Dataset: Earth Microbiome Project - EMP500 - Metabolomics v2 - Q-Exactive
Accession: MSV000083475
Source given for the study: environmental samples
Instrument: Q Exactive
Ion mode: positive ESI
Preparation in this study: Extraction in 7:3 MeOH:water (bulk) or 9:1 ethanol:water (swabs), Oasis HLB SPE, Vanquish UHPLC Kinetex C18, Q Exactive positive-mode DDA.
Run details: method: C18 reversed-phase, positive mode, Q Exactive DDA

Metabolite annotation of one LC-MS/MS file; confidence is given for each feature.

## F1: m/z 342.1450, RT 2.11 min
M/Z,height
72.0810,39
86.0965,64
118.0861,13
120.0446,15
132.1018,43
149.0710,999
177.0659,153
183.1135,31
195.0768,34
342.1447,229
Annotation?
Tentative composition C18H20N3O4+.
Peaks:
342.1447 = C18H20N3O4+ (precursor)
177.0659 = C9H9N2O2+
149.0710 = C8H9N2O+
132.1018 = C6H14NO2+
86.0965 = C5H12N+

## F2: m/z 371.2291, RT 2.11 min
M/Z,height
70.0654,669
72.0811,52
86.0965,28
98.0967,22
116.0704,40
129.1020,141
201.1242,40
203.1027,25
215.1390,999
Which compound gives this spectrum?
Likely formula C17H30N4O5 ([M+H]+, ion C17H31N4O5+). Likely class: Polypeptides.
Peaks:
215.1390 = C10H19N2O3+
201.1242 = C9H17N2O3+
129.1020 = C6H13N2O+
116.0704 = C5H10NO2+
72.0811 = C4H10N+
70.0654 = C4H8N+
Candidates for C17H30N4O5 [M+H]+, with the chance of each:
CC(C)C(NC(=O)C1CCCN1C(=O)C(NC(=O)CN)C(C)C)C(=O)O (in silico): 21%
not listed: 79%

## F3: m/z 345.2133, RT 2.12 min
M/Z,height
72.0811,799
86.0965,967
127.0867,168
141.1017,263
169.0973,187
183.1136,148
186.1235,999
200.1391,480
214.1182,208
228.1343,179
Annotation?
Likely formula C15H28N4O5 ([M+H]+, ion C15H29N4O5+).
Peaks:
228.1343 = C10H18N3O3+
214.1182 = C9H16N3O3+
200.1391 = C9H18N3O2+
186.1235 = C8H16N3O2+
183.1136 = C9H15N2O2+
169.0973 = C8H13N2O2+
141.1017 = C7H13N2O+
127.0867 = C6H11N2O+
86.0965 = C5H12N+
72.0811 = C4H10N+
Candidates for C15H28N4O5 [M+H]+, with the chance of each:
Asn-Val-Ile, CCC(C)C(NC(=O)C(NC(=O)C(N)CC(N)=O)C(C)C)C(=O)O: 11%
Asn-Val-Leu, CC(C)CC(NC(=O)C(NC(=O)C(N)CC(N)=O)C(C)C)C(=O)O: 5%
not listed: 84%

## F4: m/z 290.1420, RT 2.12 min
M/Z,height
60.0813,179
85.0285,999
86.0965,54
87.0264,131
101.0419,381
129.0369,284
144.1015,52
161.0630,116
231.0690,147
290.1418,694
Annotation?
The ion is C13H24NO4S+. Likely class: Fatty Acyls.
Peaks:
290.1418 = C13H24NO4S+ (precursor)
231.0690 = C10H15O4S+
161.0630 = C7H13O2S+
144.1015 = C7H14NO2+
129.0369 = C6H9OS+
101.0419 = C5H9S+
87.0264 = C4H7S+
86.0965 = C5H12N+
85.0285 = C4H5O2+
60.0813 = C3H10N+
Candidates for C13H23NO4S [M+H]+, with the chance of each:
C[N+](C)(C)CC(CC(=O)[O-])OC(=O)CC1(CS)CC1 (in silico): 14%
CC(=S)C(C)CC(=O)OC(CC(=O)[O-])C[N+](C)(C)C: 8%
not listed: 78%

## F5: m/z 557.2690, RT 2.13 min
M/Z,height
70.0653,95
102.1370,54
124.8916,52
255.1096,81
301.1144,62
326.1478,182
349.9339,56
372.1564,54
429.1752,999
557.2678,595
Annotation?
Likely formula C25H38N6O7 ([M+Na]+, ion C25H38N6NaO7+).
Peaks:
557.2678 = C25H38N6NaO7+ (precursor)
429.1752 = C19H26N4NaO6+
326.1478 = C16H21N3NaO3+
301.1144 = C11H17N4O6+
70.0653 = C4H8N+
Candidates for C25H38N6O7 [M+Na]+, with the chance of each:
CC(NC(=O)C(Cc1ccc(O)cc1)NC(=O)C1CCCN1)C(=O)NCC(=O)NC(CCCCN)C(=O)O (in silico): 18%
not listed: 82%

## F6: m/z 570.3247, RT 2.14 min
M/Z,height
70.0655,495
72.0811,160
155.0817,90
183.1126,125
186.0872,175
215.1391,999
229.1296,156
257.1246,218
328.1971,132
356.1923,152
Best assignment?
Likely formula C25H43N7O8 ([M+H]+, ion C25H44N7O8+).
Peaks:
356.1923 = C15H26N5O5+
257.1246 = C10H17N4O4+
229.1296 = C9H17N4O3+
215.1391 = C10H19N2O3+
186.0872 = C7H12N3O3+
183.1126 = C9H15N2O2+
155.0817 = C7H11N2O2+
72.0811 = C4H10N+
70.0655 = C4H8N+
Candidates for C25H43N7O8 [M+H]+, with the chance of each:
CC(N)C(=O)NCC(=O)NCC(=O)NC(C)C(=O)NC(C(=O)N1CCCC1C(=O)NC(C(=O)O)C(C)C)C(C)C (in silico): 7%
CC(NC(=O)CN)C(=O)NCC(=O)NC(C)C(=O)NC(C(=O)N1CCCC1C(=O)NC(C(=O)O)C(C)C)C(C)C (in silico): 3%
not listed: 90%

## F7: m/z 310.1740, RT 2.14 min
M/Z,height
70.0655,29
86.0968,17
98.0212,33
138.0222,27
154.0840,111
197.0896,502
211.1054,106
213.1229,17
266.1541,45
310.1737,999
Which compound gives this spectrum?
Likely formula C13H25N3O4 ([M+Na]+, ion C13H25N3NaO4+).
Peaks:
310.1737 = C13H25N3NaO4+ (precursor)
211.1054 = C8H16N2NaO3+
197.0896 = C7H14N2NaO3+
154.0840 = C6H13NNaO2+
98.0212 = C2H5NNaO2+
70.0655 = C4H8N+
Candidates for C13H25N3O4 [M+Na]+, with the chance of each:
Ile-Gly-Val, CCC(C)C(N)C(=O)NCC(=O)NC(C(=O)O)C(C)C: 15%
not listed: 85%

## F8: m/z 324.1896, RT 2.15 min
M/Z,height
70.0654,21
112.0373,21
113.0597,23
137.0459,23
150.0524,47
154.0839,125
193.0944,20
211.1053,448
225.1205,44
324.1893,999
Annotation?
Likely formula C14H27N3O4 ([M+Na]+, ion C14H27N3NaO4+).
Peaks:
324.1893 = C14H27N3NaO4+ (precursor)
225.1205 = C9H18N2NaO3+
211.1053 = C8H16N2NaO3+
193.0944 = C8H14N2NaO2+
154.0839 = C6H13NNaO2+
150.0524 = C6H9NNaO2+
113.0597 = C6H9O2+
112.0373 = C3H7NNaO2+
70.0654 = C4H8N+

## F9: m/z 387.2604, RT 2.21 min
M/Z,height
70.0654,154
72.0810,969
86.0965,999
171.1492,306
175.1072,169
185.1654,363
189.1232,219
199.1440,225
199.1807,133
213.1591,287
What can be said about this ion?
Likely formula C18H34N4O5 ([M+H]+, ion C18H35N4O5+). Likely class: Polypeptides.
Peaks:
213.1591 = C11H21N2O2+
199.1807 = C11H23N2O+
199.1440 = C10H19N2O2+
189.1232 = C8H17N2O3+
185.1654 = C10H21N2O+
175.1072 = C7H15N2O3+
171.1492 = C9H19N2O+
86.0965 = C5H12N+
72.0810 = C4H10N+
70.0654 = C4H8N+

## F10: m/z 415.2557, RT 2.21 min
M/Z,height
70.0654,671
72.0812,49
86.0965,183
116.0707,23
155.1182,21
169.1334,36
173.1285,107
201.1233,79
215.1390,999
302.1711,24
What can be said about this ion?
Likely formula C19H34N4O6 ([M+H]+, ion C19H35N4O6+).
Peaks:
215.1390 = C10H19N2O3+
201.1233 = C9H17N2O3+
173.1285 = C8H17N2O2+
86.0965 = C5H12N+
72.0812 = C4H10N+
70.0654 = C4H8N+
Candidates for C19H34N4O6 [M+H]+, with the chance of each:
CCC(C)C(NC(=O)C(N)CO)C(=O)N1CCCC1C(=O)NC(C(=O)O)C(C)C (in silico): 8%
CC(C)CC(NC(=O)C(N)CO)C(=O)N1CCCC1C(=O)NC(C(=O)O)C(C)C (in silico): 4%
not listed: 88%

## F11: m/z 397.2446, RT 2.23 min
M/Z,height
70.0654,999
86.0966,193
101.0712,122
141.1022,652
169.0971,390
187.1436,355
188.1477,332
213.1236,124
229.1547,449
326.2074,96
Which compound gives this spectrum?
Likely formula C19H32N4O5 ([M+H]+, ion C19H33N4O5+).
Peaks:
326.2074 = C16H28N3O4+
229.1547 = C11H21N2O3+
213.1236 = C10H17N2O3+
187.1436 = C9H19N2O2+
169.0971 = C8H13N2O2+
141.1022 = C7H13N2O+
101.0712 = C4H9N2O+
86.0966 = C5H12N+
70.0654 = C4H8N+

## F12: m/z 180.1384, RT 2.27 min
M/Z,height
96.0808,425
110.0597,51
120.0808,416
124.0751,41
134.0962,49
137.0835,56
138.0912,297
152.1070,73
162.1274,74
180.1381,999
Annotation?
The ion is C11H18NO+.
Peaks:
180.1381 = C11H18NO+ (precursor)
162.1274 = C11H16N+
152.1070 = C9H14NO+
138.0912 = C8H12NO+
137.0835 = C8H11NO+•
134.0962 = C9H12N+
124.0751 = C7H10NO+
120.0808 = C8H10N+
110.0597 = C6H8NO+
96.0808 = C6H10N+

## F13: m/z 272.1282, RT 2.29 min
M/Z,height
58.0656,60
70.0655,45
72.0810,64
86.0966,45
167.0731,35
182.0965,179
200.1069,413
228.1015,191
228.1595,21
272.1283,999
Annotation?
Likely formula C16H17NO3 ([M+H]+, ion C16H18NO3+).
Peaks:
272.1283 = C16H18NO3+ (precursor)
228.1015 = C14H14NO2+
200.1069 = C13H14NO+
182.0965 = C13H12N+
86.0966 = C5H12N+
72.0810 = C4H10N+
70.0655 = C4H8N+
58.0656 = C3H8N+
Candidates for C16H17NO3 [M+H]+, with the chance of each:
2-hydroxyethyl 1,2,3,4-tetrahydroacridine-9-carboxylate, O=C(OCCO)c1c2c(nc3ccccc13)CCCC2: 17%
not listed: 83%

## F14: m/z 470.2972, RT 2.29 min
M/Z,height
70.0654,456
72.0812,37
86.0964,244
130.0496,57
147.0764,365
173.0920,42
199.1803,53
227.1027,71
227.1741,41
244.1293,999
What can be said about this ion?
The ion is C22H40N5O6+.
Peaks:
244.1293 = C10H18N3O4+
227.1027 = C10H15N2O4+
199.1803 = C11H23N2O+
173.0920 = C7H13N2O3+
147.0764 = C5H11N2O3+
130.0496 = C5H8NO3+
86.0964 = C5H12N+
70.0654 = C4H8N+

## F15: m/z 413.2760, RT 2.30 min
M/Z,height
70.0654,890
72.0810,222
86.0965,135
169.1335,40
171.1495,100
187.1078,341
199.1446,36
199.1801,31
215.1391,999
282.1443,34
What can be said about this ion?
Likely formula C20H36N4O5 ([M+H]+, ion C20H37N4O5+). Likely class: Polypeptides.
Peaks:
215.1391 = C10H19N2O3+
187.1078 = C8H15N2O3+
171.1495 = C9H19N2O+
169.1335 = C9H17N2O+
86.0965 = C5H12N+
72.0810 = C4H10N+
70.0654 = C4H8N+
Candidates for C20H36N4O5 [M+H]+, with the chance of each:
CC(C)C(N)C(=O)NC(C(=O)N1CCCC1C(=O)NC(C(=O)O)C(C)C)C(C)C (in silico): 6%
CCC(C)C(NC(=O)C(N)CC(C)C)C(=O)N1CCCC1C(=O)NC(C)C(=O)O: 4%
not listed: 90%

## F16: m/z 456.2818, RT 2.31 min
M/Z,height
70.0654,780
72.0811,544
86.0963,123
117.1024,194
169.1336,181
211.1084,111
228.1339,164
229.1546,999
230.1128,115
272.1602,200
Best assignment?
Likely formula C21H37N5O6 ([M+H]+, ion C21H38N5O6+).
Peaks:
272.1602 = C12H22N3O4+
230.1128 = C9H16N3O4+
229.1546 = C11H21N2O3+
228.1339 = C10H18N3O3+
211.1084 = C10H15N2O3+
169.1336 = C9H17N2O+
117.1024 = C5H13N2O+
86.0963 = C5H12N+
72.0811 = C4H10N+
70.0654 = C4H8N+
Candidates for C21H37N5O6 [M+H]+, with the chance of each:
CC(C)CC(NC(=O)C1CCCN1C(=O)C(CCC(N)=O)NC(=O)C(N)C(C)C)C(=O)O (in silico): 5%
CCC(C)C(NC(=O)C1CCCN1C(=O)C(CCC(N)=O)NC(=O)C(N)C(C)C)C(=O)O (in silico): 5%
not listed: 90%

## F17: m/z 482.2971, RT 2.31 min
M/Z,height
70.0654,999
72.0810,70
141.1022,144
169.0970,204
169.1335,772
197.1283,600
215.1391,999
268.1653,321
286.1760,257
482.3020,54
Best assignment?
Likely formula C23H39N5O6 ([M+H]+, ion C23H40N5O6+).
Peaks:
482.3020 = C23H40N5O6+ (precursor)
286.1760 = C13H24N3O4+
268.1653 = C13H22N3O3+
215.1391 = C10H19N2O3+
197.1283 = C10H17N2O2+
169.1335 = C9H17N2O+
169.0970 = C8H13N2O2+
141.1022 = C7H13N2O+
72.0810 = C4H10N+
70.0654 = C4H8N+
Candidates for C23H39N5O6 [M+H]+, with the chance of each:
CC(NC(=O)C(NC(=O)C1CCCN1)C(C)C)C(=O)N1CCCC1C(=O)NC(C(=O)O)C(C)C (in silico): 7%
CC(NC(=O)C1CCCN1C(=O)C(N)C(C)C)C(=O)N1CCCC1C(=O)NC(C(=O)O)C(C)C (in silico): 5%
not listed: 88%

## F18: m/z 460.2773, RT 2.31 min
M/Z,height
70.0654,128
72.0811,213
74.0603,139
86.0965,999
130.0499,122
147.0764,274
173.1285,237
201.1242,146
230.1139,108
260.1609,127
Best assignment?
Likely formula C20H37N5O7 ([M+H]+, ion C20H38N5O7+).
Peaks:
260.1609 = C11H22N3O4+
230.1139 = C9H16N3O4+
201.1242 = C9H17N2O3+
173.1285 = C8H17N2O2+
147.0764 = C5H11N2O3+
130.0499 = C5H8NO3+
86.0965 = C5H12N+
74.0603 = C3H8NO+
72.0811 = C4H10N+
70.0654 = C4H8N+

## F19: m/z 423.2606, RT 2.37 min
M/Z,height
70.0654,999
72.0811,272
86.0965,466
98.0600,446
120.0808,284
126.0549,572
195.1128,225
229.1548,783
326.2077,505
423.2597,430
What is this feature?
Likely formula C21H34N4O5 ([M+H]+, ion C21H35N4O5+). Likely class: Polypeptides.
Peaks:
423.2597 = C21H35N4O5+ (precursor)
326.2077 = C16H28N3O4+
229.1548 = C11H21N2O3+
195.1128 = C10H15N2O2+
126.0549 = C6H8NO2+
120.0808 = C8H10N+
98.0600 = C5H8NO+
86.0965 = C5H12N+
72.0811 = C4H10N+
70.0654 = C4H8N+
Candidates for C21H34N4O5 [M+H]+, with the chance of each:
CCC(C)C(NC(=O)C1CCCN1C(=O)C1CCCN1C(=O)C1CCCN1)C(=O)O (in silico): 17%
not listed: 83%

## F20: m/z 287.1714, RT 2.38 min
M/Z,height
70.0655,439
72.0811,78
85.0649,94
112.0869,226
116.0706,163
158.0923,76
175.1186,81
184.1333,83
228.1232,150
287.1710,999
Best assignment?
Likely formula C12H22N4O4 ([M+H]+, ion C12H23N4O4+). Likely class: Carboxylic acids and derivatives.
Peaks:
287.1710 = C12H23N4O4+ (precursor)
228.1232 = C11H18NO4+
184.1333 = C10H18NO2+
175.1186 = C6H15N4O2+
158.0923 = C6H12N3O2+
116.0706 = C5H10NO2+
112.0869 = C5H10N3+
85.0649 = C5H9O+
72.0811 = C4H10N+
70.0655 = C4H8N+

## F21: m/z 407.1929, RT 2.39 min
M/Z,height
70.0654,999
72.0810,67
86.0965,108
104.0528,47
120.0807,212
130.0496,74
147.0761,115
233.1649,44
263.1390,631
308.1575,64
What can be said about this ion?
Likely formula C19H26N4O6 ([M+H]+, ion C19H27N4O6+). Likely class: Polypeptides.
Peaks:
263.1390 = C14H19N2O3+
233.1649 = C14H21N2O+
147.0761 = C5H11N2O3+
130.0496 = C5H8NO3+
120.0807 = C8H10N+
86.0965 = C5H12N+
72.0810 = C4H10N+
70.0654 = C4H8N+
Candidates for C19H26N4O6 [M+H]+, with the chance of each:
NC(CO)C(=O)NCC(=O)N1CCCC1C(=O)NC(Cc1ccccc1)C(=O)O (in silico): 15%
not listed: 85%

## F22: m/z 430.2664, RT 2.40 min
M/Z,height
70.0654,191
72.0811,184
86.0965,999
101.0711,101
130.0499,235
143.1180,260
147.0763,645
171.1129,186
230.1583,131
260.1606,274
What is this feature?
Likely formula C19H35N5O6 ([M+H]+, ion C19H36N5O6+).
Peaks:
260.1606 = C11H22N3O4+
171.1129 = C8H15N2O2+
147.0763 = C5H11N2O3+
143.1180 = C7H15N2O+
130.0499 = C5H8NO3+
101.0711 = C4H9N2O+
86.0965 = C5H12N+
72.0811 = C4H10N+
70.0654 = C4H8N+

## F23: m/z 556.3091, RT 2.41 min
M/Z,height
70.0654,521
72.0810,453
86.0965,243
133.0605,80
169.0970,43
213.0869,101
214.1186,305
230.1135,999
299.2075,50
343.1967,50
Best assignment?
Likely formula C24H41N7O8 ([M+H]+, ion C24H42N7O8+). Likely class: Polypeptides.
Peaks:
299.2075 = C14H27N4O3+
230.1135 = C9H16N3O4+
214.1186 = C9H16N3O3+
213.0869 = C9H13N2O4+
169.0970 = C8H13N2O2+
133.0605 = C4H9N2O3+
86.0965 = C5H12N+
72.0810 = C4H10N+
70.0654 = C4H8N+

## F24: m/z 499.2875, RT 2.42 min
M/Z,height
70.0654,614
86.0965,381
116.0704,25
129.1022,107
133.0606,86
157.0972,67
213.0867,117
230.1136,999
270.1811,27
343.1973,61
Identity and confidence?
Likely formula C22H38N6O7 ([M+H]+, ion C22H39N6O7+).
Peaks:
343.1973 = C15H27N4O5+
230.1136 = C9H16N3O4+
213.0867 = C9H13N2O4+
157.0972 = C7H13N2O2+
133.0606 = C4H9N2O3+
129.1022 = C6H13N2O+
86.0965 = C5H12N+
70.0654 = C4H8N+

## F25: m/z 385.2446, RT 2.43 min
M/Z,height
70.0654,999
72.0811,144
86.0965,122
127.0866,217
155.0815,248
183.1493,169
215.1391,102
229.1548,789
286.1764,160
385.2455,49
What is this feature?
Likely formula C18H32N4O5 ([M+H]+, ion C18H33N4O5+).
Peaks:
385.2455 = C18H33N4O5+ (precursor)
286.1764 = C13H24N3O4+
229.1548 = C11H21N2O3+
215.1391 = C10H19N2O3+
183.1493 = C10H19N2O+
155.0815 = C7H11N2O2+
127.0866 = C6H11N2O+
86.0965 = C5H12N+
72.0811 = C4H10N+
70.0654 = C4H8N+
Candidates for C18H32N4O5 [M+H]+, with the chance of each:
CC(C)CC(NC(=O)C1CCCN1C(=O)CNC(=O)C(N)C(C)C)C(=O)O (in silico): 4%
CCC(C)C(NC(=O)C1CCCN1C(=O)CNC(=O)C(N)C(C)C)C(=O)O (in silico): 4%
CCC(C)C(NC(=O)C1CCCN1C(=O)C(NC(=O)CN)C(C)C)C(=O)O (in silico): 3%
not listed: 89%

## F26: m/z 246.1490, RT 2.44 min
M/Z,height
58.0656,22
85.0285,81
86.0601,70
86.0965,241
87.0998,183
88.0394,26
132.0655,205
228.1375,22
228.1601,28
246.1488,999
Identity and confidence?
The ion is C15H20NO2+.
Peaks:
246.1488 = C15H20NO2+ (precursor)
228.1375 = C15H18NO+
88.0394 = C3H6NO2+
86.0965 = C5H12N+
86.0601 = C4H8NO+
85.0285 = C4H5O2+
58.0656 = C3H8N+

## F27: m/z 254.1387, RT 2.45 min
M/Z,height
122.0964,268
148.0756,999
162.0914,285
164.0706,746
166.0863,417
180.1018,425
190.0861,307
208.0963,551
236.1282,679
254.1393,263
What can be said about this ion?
Likely formula C13H19NO4 ([M+H]+, ion C13H20NO4+).
Peaks:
254.1393 = C13H20NO4+ (precursor)
236.1282 = C13H18NO3+
208.0963 = C11H14NO3+
190.0861 = C11H12NO2+
180.1018 = C10H14NO2+
166.0863 = C9H12NO2+
164.0706 = C9H10NO2+
162.0914 = C10H12NO+
148.0756 = C9H10NO+
122.0964 = C8H12N+

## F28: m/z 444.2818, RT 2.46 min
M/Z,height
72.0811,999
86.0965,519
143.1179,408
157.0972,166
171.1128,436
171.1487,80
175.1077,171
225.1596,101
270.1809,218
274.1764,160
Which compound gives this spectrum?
Likely formula C20H37N5O6 ([M+H]+, ion C20H38N5O6+).
Peaks:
274.1764 = C12H24N3O4+
270.1809 = C13H24N3O3+
225.1596 = C12H21N2O2+
175.1077 = C7H15N2O3+
171.1487 = C9H19N2O+
171.1128 = C8H15N2O2+
157.0972 = C7H13N2O2+
143.1179 = C7H15N2O+
86.0965 = C5H12N+
72.0811 = C4H10N+

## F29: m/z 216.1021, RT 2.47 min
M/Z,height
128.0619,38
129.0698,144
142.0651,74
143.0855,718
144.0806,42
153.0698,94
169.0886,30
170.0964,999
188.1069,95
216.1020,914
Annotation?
Likely formula C13H13NO2 ([M+H]+, ion C13H14NO2+).
Peaks:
216.1020 = C13H14NO2+ (precursor)
188.1069 = C12H14NO+
170.0964 = C12H12N+
153.0698 = C12H9+
144.0806 = C10H10N+
143.0855 = C11H11+
142.0651 = C10H8N+
129.0698 = C10H9+

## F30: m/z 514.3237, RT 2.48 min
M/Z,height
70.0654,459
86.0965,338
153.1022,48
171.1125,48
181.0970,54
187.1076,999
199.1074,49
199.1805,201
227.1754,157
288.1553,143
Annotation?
Likely formula C24H43N5O7 ([M+H]+, ion C24H44N5O7+).
Peaks:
288.1553 = C12H22N3O5+
227.1754 = C12H23N2O2+
199.1805 = C11H23N2O+
199.1074 = C9H15N2O3+
187.1076 = C8H15N2O3+
181.0970 = C9H13N2O2+
171.1125 = C8H15N2O2+
153.1022 = C8H13N2O+
86.0965 = C5H12N+
70.0654 = C4H8N+

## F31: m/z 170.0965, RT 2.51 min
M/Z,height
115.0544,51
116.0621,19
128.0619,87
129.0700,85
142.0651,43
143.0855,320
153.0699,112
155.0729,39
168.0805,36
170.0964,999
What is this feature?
The ion is C12H12N+.
Peaks:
170.0964 = C12H12N+ (precursor)
155.0729 = C11H9N+•
153.0699 = C12H9+
143.0855 = C11H11+
142.0651 = C10H8N+
129.0700 = C10H9+
128.0619 = C10H8+•
115.0544 = C9H7+

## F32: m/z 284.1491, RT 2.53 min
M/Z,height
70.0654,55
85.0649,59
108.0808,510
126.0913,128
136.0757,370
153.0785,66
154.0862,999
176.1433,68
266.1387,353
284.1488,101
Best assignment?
The ion is C14H22NO5+.
Peaks:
284.1488 = C14H22NO5+ (precursor)
266.1387 = C14H20NO4+
176.1433 = C12H18N+
154.0862 = C8H12NO2+
136.0757 = C8H10NO+
126.0913 = C7H12NO+
108.0808 = C7H10N+
85.0649 = C5H9O+
70.0654 = C4H8N+

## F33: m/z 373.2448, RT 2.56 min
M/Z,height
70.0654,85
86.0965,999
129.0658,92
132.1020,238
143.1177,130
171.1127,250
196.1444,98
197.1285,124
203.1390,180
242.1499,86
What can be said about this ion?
Likely formula C17H32N4O5 ([M+H]+, ion C17H33N4O5+).
Peaks:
242.1499 = C11H20N3O3+
203.1390 = C9H19N2O3+
197.1285 = C10H17N2O2+
196.1444 = C10H18N3O+
171.1127 = C8H15N2O2+
143.1177 = C7H15N2O+
132.1020 = C6H14NO2+
129.0658 = C5H9N2O2+
86.0965 = C5H12N+
70.0654 = C4H8N+

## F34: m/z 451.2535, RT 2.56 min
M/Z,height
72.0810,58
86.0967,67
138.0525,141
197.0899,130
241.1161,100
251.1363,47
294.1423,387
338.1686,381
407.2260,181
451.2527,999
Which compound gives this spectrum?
Likely formula C20H36N4O6 ([M+Na]+, ion C20H36N4NaO6+).
Peaks:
451.2527 = C20H36N4NaO6+ (precursor)
407.2260 = C18H32N4NaO5+
338.1686 = C14H25N3NaO5+
294.1423 = C12H21N3NaO4+
251.1363 = C11H20N2NaO3+
241.1161 = C9H18N2NaO4+
197.0899 = C7H14N2NaO3+
138.0525 = C5H9NNaO2+
86.0967 = C5H12N+
72.0810 = C4H10N+
Candidates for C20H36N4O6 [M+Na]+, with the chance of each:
CCC(C)C(NC(=O)C1CCCN1C(=O)C(NC(=O)C(N)C(C)O)C(C)C)C(=O)O (in silico): 6%
CC(C)CC(NC(=O)C1CCCN1C(=O)C(NC(=O)C(N)C(C)O)C(C)C)C(=O)O (in silico): 6%
not listed: 88%

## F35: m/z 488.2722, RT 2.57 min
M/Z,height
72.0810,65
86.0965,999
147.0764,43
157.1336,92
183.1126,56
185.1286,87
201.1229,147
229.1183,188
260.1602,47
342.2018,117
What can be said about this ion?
Likely formula C21H37N5O8 ([M+H]+, ion C21H38N5O8+).
Peaks:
342.2018 = C16H28N3O5+
260.1602 = C11H22N3O4+
229.1183 = C10H17N2O4+
201.1229 = C9H17N2O3+
185.1286 = C9H17N2O2+
183.1126 = C9H15N2O2+
157.1336 = C8H17N2O+
147.0764 = C5H11N2O3+
86.0965 = C5H12N+
72.0810 = C4H10N+

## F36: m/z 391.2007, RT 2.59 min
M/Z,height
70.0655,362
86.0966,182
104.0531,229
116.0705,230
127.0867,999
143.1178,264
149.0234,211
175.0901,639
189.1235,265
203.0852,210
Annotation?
Likely formula C16H30N4O5S ([M+H]+, ion C16H31N4O5S+).
Peaks:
189.1235 = C8H17N2O3+
175.0901 = C7H15N2OS+
149.0234 = C8H5O3+
143.1178 = C7H15N2O+
127.0867 = C6H11N2O+
116.0705 = C5H10NO2+
104.0531 = C4H10NS+
86.0966 = C5H12N+
70.0655 = C4H8N+

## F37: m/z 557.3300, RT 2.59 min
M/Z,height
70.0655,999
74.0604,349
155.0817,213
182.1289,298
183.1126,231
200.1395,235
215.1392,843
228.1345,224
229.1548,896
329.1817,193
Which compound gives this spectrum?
Likely formula C25H44N6O8 ([M+H]+, ion C25H45N6O8+).
Peaks:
329.1817 = C14H25N4O5+
229.1548 = C11H21N2O3+
228.1345 = C10H18N3O3+
215.1392 = C10H19N2O3+
200.1395 = C9H18N3O2+
183.1126 = C9H15N2O2+
182.1289 = C9H16N3O+
155.0817 = C7H11N2O2+
74.0604 = C3H8NO+
70.0655 = C4H8N+

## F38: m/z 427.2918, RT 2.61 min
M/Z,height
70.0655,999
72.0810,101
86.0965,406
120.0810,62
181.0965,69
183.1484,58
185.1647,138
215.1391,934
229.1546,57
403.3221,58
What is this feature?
Likely formula C21H38N4O5 ([M+H]+, ion C21H39N4O5+).
Peaks:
229.1546 = C11H21N2O3+
215.1391 = C10H19N2O3+
185.1647 = C10H21N2O+
183.1484 = C10H19N2O+
181.0965 = C9H13N2O2+
120.0810 = C8H10N+
86.0965 = C5H12N+
72.0810 = C4H10N+
70.0655 = C4H8N+
Candidates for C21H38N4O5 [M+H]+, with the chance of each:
CC(C)CC(NC(=O)C(N)C(C)C)C(=O)N1CCCC1C(=O)NC(C(=O)O)C(C)C: 15%
CCC(C)C(NC(=O)C(N)C(C)C)C(=O)N1CCCC1C(=O)NC(C(=O)O)C(C)C (in silico): 7%
not listed: 78%
